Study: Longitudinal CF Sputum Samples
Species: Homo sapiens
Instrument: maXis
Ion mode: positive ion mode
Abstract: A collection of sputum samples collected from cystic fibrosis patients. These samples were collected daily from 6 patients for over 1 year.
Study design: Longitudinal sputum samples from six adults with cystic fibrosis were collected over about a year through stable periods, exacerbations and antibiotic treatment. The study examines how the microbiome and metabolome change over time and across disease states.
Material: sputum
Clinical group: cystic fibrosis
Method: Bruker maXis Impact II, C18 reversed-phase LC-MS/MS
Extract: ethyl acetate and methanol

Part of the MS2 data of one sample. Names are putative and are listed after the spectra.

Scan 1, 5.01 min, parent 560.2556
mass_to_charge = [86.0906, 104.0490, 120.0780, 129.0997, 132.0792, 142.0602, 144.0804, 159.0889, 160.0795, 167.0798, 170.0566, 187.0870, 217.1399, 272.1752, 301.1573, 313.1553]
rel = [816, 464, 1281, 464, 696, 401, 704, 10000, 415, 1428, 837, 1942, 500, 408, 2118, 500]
ion = ["", "C7H6N+", "", "", "", "C5H8N3O2+", "C10H10N+", "", "C7H14NOS+", "C6H9N5O+•", "", "C11H11N2O+", "", "C16H22N3O+", "", ""]
Scan 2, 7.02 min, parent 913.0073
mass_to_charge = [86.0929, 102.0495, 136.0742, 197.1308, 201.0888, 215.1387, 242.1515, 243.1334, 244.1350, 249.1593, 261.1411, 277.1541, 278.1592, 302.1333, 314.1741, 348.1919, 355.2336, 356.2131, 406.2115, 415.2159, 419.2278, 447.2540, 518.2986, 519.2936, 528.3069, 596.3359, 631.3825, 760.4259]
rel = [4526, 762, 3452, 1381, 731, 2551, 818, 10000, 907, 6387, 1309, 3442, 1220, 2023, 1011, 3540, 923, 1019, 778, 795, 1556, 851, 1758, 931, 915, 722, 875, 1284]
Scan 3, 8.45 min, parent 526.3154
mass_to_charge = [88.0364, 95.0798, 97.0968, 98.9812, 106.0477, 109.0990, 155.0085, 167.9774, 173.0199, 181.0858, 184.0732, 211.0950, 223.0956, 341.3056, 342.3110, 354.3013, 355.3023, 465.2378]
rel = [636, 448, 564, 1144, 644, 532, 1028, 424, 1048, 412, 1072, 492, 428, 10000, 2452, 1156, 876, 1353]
ion = ["", "", "", "", "", "", "", "", "C3H10O6P+", "C10H13O3+", "C5H15NO4P+", "C11H15O4+", "C12H15O4+", "C21H41O3+ (C3H8NO6P lost)", "", "", "", ""]
Scan 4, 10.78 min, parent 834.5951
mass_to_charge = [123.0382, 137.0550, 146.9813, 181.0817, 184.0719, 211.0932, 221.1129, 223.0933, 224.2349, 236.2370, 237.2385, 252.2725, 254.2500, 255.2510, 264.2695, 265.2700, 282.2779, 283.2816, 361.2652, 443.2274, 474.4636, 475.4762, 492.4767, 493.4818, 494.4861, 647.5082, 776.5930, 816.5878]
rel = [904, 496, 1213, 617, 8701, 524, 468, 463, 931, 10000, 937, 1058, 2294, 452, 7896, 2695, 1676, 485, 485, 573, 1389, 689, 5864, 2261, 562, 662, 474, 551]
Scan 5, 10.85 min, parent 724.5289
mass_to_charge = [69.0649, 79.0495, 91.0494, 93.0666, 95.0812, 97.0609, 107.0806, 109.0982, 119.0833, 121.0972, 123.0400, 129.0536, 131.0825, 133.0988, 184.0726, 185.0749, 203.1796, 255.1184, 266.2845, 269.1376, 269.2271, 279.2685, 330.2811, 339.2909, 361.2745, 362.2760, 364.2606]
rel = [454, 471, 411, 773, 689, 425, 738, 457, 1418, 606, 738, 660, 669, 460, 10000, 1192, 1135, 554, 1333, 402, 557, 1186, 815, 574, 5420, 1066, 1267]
ion = ["", "", "", "", "", "", "", "", "", "", "", "C6H9O3+", "", "", "C5H15NO4P+", "", "C15H23+", "", "C18H36N+", "", "C20H29+", "C19H35O+", "", "", "", "", ""]
Scan 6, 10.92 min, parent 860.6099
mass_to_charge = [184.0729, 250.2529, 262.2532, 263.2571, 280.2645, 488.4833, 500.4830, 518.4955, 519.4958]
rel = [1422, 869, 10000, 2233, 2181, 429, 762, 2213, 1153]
ion = ["C9H12O4+•", "C17H32N+", "C18H32N+", "", "", "C33H62NO+", "C34H62NO+", "", ""]
Scan 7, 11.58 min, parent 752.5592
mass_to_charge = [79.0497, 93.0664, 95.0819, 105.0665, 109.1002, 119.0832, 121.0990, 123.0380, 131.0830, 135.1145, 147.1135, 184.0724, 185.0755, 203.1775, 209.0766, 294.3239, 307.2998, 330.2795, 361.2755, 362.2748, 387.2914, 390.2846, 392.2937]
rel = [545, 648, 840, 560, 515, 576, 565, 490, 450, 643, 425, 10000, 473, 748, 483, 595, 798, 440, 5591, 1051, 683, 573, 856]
ion = ["", "", "", "", "C8H13+", "", "", "", "", "", "", "C5H15NO4P+", "", "C15H23+", "", "", "C21H39O+", "C22H36NO+", "C26H35N+•", "", "", "", "C27H38NO+"]
Scan 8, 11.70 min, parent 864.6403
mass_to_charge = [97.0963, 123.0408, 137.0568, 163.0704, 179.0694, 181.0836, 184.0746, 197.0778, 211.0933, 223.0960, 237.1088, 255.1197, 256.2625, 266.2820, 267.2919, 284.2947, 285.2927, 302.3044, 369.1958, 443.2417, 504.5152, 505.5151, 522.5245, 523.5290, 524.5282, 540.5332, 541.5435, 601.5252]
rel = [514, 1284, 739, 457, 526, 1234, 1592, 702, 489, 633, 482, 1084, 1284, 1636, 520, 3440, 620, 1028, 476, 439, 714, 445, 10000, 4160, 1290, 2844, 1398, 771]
ion = ["", "", "", "", "C10H11O3+", "", "C12H10NO+", "", "", "C12H15O4+", "", "", "C16H34NO+", "C18H36N+", "", "C18H38NO+", "", "C18H40NO2+", "", "C26H35O6+", "C34H66NO+", "", "C34H68NO2+", "", "", "C34H70NO3+", "", ""]

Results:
1 (560.2556): C27H38N5O6S+; most likely C27H37N5O6S as [M+H]+. No structure assigned. Likely class: Polypeptides.
Candidates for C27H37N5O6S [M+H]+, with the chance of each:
  18% CCC(C)C(NC(=O)C(Cc1c[nH]c2ccccc12)NC(=O)C(CCSC)NC(=O)C1CCC(=O)N1)C(=O)O (in silico)
  82% not listed
2 (913.0073): No annotation.
3 (526.3154): Lipid LPS 18:0 (C24H48NO9P, [M+H]+); chains and positions are not fixed.
4 (834.5951): No annotation.
5 (724.5289): C41H75NO7P+; most likely C41H74NO7P as [M+H]+. No structure assigned. Likely class: Glycerophospholipids.
6 (860.6099): C46H85NO13, [M+H]+: Hex2Cer 18:2;O2/16:0 or an isomer (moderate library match). Double-bond positions are not determined. Class: dihexosylceramide.
7 (752.5592): C43H79NO7P+; most likely C43H78NO7P as [M+H]+. No structure assigned. Likely class: Glycerophospholipids.
8 (864.6403): C46H90NO13+; most likely C46H89NO13 as [M+H]+. No structure assigned. Likely class: Sphingolipids.
